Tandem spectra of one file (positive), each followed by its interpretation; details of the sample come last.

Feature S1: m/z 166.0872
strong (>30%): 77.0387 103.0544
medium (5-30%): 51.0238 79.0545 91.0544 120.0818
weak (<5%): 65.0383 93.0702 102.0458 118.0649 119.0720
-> Level 2: Phenylalanine | C9H11NO2 | [M+H]+ | NC(Cc1ccccc1)C(=O)O. Retention 2.0 min.
Peaks:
- 120.0818 C8H10N+ phenylalanine immonium
- 118.0649 C8H8N+ (CH4O2 lost)
- 103.0544 C8H7+ (CH5NO2 lost)
- 93.0702 C7H9+ (C2H3NO2 lost)
- 91.0544 C7H7+ benzyl/tropylium
- 79.0545 C6H7+ (C3H5NO2 lost)
- 77.0387 C6H5+ phenyl
- 65.0383 C5H5+
- 51.0238 C4H3+

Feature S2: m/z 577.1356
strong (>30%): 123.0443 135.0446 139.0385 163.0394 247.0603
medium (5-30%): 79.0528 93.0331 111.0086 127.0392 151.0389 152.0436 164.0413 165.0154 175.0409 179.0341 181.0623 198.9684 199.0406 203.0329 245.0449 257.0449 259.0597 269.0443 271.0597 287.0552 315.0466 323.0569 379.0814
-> Likely formula C30H24O12 ([M+H]+, ion C30H25O12+). Confidence 0.93. Retention 2.1 min.
Peaks:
- 379.0814 C21H15O7+
- 323.0569 C18H11O6+
- 287.0552 C15H11O6+
- 271.0597 C15H11O5+
- 269.0443 C15H9O5+
- 259.0597 C14H11O5+
- 257.0449 C14H9O5+
- 247.0603 C13H11O5+
- 245.0449 C13H9O5+
- 179.0341 C9H7O4+
- 163.0394 C9H7O3+
- 151.0389 C8H7O3+
- 139.0385 C7H7O3+
- 135.0446 C8H7O2+
- 127.0392 C6H7O3+
- 123.0443 C7H7O2+
- 111.0086 C5H3O3+
- 93.0331 C6H5O+

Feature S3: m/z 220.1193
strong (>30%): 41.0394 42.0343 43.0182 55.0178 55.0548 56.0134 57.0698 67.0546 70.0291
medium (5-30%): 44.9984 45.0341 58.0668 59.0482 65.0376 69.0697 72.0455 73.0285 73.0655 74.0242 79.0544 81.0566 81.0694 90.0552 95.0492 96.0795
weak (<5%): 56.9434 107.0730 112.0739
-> Level 2: pantothenic acid | C9H17NO5 | [M+H]+ | CC(C)(CO)C(O)C(=O)NCCC(=O)O. Retention 2.1 min.
Peaks:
- 95.0492 C6H7O+
- 79.0544 C6H7+
- 70.0291 C3H4NO+
- 67.0546 C5H7+
- 57.0698 C4H9+
- 56.0134 C2H2NO+
- 55.0548 C4H7+
- 55.0178 C3H3O+
- 45.0341 C2H5O+
- 43.0182 C2H3O+
- 42.0343 C2H4N+
- 41.0394 C3H5+

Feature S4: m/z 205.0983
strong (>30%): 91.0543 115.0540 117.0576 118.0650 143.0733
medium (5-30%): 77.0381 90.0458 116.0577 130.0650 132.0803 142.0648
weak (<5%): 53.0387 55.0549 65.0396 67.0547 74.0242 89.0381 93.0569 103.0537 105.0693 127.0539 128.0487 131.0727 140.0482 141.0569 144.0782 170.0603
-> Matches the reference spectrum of Tryptophan. Formula C11H12N2O2, ion [M+H]+, structure NC(Cc1c[nH]c2ccccc12)C(=O)O. Retention 2.2 min.
Peaks:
- 143.0733 C10H9N+•
- 142.0648 C10H8N+ (CH5NO2 lost)
- 132.0803 C9H10N+ (C2H3NO2 lost)
- 130.0650 C9H8N+ indolylmethyl (quinolinium)
- 128.0487 C9H6N+ (C2H7NO2 lost)
- 127.0539 C10H7+ (CH6N2O2 lost)
- 118.0650 C8H8N+ (C3H5NO2 lost)
- 117.0576 C8H7N+•
- 115.0540 C9H7+ (C2H6N2O2 lost)
- 105.0693 C8H9+
- 103.0537 C8H7+
- 91.0543 C7H7+
- 89.0381 C7H5+
- 77.0381 C6H5+ phenyl
- 74.0242 C2H4NO2+
- 65.0396 C5H5+

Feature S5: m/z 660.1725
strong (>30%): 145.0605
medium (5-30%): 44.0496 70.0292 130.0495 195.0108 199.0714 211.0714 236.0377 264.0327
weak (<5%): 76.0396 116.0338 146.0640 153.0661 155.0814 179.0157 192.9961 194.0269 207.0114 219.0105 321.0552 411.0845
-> Composition C26H34N3O15S+; not identified further. Confidence 0.92. Retention 2.3 min.
Peaks:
- 264.0327 C12H10NO4S+
- 236.0377 C11H10NO3S+
- 211.0714 C9H11N2O4+
- 199.0714 C8H11N2O4+
- 195.0108 C9H7O3S+
- 194.0269 C9H8NO2S+
- 145.0605 C5H9N2O3+
- 130.0495 C5H8NO3+
- 70.0292 C3H4NO+
- 44.0496 C2H6N+

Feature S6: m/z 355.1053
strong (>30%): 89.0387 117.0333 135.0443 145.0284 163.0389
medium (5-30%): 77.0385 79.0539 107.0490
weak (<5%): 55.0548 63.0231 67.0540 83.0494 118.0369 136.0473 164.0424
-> Level 2: Chlorogenic Acid | C16H18O9 | [M+H]+ | O=C(C=Cc1ccc(O)c(O)c1)OC1CC(O)(C(=O)O)CC(O)C1O Could also be Cryptochlorogenic acid (O=C(C=Cc1ccc(O)c(O)c1)OC1C(O)CC(O)(C(=O)O)CC1O). Retention 2.4 min.
Peaks:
- 163.0389 C9H7O3+
- 145.0284 C9H5O2+
- 135.0443 C8H7O2+
- 117.0333 C8H5O+
- 107.0490 C7H7O+
- 89.0387 C7H5+
- 83.0494 C5H7O+
- 79.0539 C6H7+
- 77.0385 C6H5+
- 67.0540 C5H7+
- 63.0231 C5H3+
- 55.0548 C4H7+

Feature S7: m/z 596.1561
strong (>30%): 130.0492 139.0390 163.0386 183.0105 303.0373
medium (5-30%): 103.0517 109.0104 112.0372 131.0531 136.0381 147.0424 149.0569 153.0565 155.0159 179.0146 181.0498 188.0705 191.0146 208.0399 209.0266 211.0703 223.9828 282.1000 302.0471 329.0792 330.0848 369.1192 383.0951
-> No confident match or formula. Retention 2.4 min.

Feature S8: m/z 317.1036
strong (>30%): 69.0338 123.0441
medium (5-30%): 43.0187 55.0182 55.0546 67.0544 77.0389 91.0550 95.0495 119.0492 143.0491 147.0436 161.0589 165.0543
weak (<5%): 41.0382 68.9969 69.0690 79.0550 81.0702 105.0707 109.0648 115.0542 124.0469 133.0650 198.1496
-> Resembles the [M+H]+ spectrum of epicatechin (Oc1cc(O)c2c(c1)OC(c1ccc(O)c(O)c1)C(O)C2, m/z 291.0863); the precursor differs by +C2H2. Formula C17H16O6, [M+H]+. Treat the relationship as a lead only. Retention 2.4 min.
Peaks:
- 165.0543 C9H9O3+
- 161.0589 C10H9O2+
- 147.0436 C9H7O2+
- 143.0491 C10H7O+
- 133.0650 C9H9O+
- 123.0441 C7H7O2+
- 119.0492 C8H7O+
- 115.0542 C9H7+
- 109.0648 C7H9O+
- 105.0707 C8H9+
- 95.0495 C6H7O+
- 91.0550 C7H7+
- 81.0702 C6H9+
- 79.0550 C6H7+
- 77.0389 C6H5+
- 69.0338 C4H5O+
- 68.9969 C3HO2+
- 67.0544 C5H7+
- 55.0546 C4H7+
- 55.0182 C3H3O+

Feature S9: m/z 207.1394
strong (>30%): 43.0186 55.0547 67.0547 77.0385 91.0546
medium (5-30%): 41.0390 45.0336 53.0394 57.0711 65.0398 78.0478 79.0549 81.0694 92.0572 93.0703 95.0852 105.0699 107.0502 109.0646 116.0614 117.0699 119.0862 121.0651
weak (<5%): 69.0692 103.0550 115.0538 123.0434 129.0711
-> Likely formula C13H18O2 ([M+H]+, ion C13H19O2+). Confidence 0.71. Retention 2.6 min.
Peaks:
- 123.0434 C7H7O2+ (C6H12 lost)
- 121.0651 C8H9O+ (C5H10O lost)
- 119.0862 C9H11+ (C4H8O2 lost)
- 117.0699 C9H9+ (C4H10O2 lost)
- 109.0646 C7H9O+ (C6H10O lost)
- 105.0699 C8H9+
- 103.0550 C8H7+
- 95.0852 C7H11+
- 93.0703 C7H9+
- 91.0546 C7H7+
- 81.0694 C6H9+
- 79.0549 C6H7+
- 77.0385 C6H5+
- 67.0547 C5H7+
- 55.0547 C4H7+
- 53.0394 C4H5+
- 45.0336 C2H5O+
- 43.0186 C2H3O+
- 41.0390 C3H5+

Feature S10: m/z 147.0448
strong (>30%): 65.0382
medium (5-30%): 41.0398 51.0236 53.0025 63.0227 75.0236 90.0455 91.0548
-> Composition C9H7O2+; not identified further. May be an in-source fragment. Confidence 1.00. Retention 2.7 min.
Peaks:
- 91.0548 C7H7+ (C2O2 lost)
- 65.0382 C5H5+ (C4H2O2 lost)
- 63.0227 C5H3+ (C4H4O2 lost)
- 53.0025 C3HO+ (C6H6O lost)
- 51.0236 C4H3+ (C5H4O2 lost)

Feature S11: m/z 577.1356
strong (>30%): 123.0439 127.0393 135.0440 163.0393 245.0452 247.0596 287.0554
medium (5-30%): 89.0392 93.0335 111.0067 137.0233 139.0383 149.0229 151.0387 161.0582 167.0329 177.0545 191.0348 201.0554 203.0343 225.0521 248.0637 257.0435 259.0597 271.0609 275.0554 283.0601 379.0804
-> Likely formula C30H24O12 ([M+H]+, ion C30H25O12+). Confidence 0.91. Retention 2.7 min.
Peaks:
- 379.0804 C21H15O7+
- 287.0554 C15H11O6+
- 283.0601 C16H11O5+
- 275.0554 C14H11O6+
- 271.0609 C15H11O5+
- 259.0597 C14H11O5+
- 257.0435 C14H9O5+
- 247.0596 C13H11O5+
- 245.0452 C13H9O5+
- 203.0343 C11H7O4+
- 201.0554 C12H9O3+
- 191.0348 C10H7O4+
- 177.0545 C10H9O3+
- 163.0393 C9H7O3+
- 151.0387 C8H7O3+
- 149.0229 C8H5O3+
- 139.0383 C7H7O3+
- 137.0233 C7H5O3+
- 135.0440 C8H7O2+
- 127.0393 C6H7O3+
- 123.0439 C7H7O2+
- 93.0335 C6H5O+
- 89.0392 C7H5+

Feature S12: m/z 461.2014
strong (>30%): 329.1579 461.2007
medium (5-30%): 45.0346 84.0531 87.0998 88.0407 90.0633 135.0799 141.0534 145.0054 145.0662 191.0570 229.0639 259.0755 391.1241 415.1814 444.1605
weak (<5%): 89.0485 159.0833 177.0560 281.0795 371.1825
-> Unknown. Retention 2.7 min.

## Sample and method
Sample: method: positive ESI, C18, iterative data-dependent MS/MS, collision energy 40 eV; run type: pooled QC
Dataset: Apple Fruit Methanolic Extraction of Metabolites - Data Dependent LC-MSMS
MassIVE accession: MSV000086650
